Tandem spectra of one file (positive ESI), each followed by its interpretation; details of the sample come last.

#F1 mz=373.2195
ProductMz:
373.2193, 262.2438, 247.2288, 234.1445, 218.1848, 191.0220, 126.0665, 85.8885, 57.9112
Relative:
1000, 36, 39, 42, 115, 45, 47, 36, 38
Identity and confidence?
Not annotated. RT 1638 s.

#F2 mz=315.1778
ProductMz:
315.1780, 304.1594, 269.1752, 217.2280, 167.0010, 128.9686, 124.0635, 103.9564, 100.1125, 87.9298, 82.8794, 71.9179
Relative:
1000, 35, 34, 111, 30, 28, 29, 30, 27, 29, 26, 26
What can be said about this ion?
Unknown. RT 1671 s.

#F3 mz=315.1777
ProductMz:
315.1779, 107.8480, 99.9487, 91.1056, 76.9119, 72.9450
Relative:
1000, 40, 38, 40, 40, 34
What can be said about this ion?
Unknown. RT 1692 s.

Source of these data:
Source given for the study: environmental samples
Study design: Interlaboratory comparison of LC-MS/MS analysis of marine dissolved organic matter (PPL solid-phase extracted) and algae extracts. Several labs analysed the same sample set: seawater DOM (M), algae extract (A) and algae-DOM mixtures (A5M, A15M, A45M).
Material: algae extract 5% in marine DOM
Method: laboratory 24
Extract: PPL solid-phase extraction
Project: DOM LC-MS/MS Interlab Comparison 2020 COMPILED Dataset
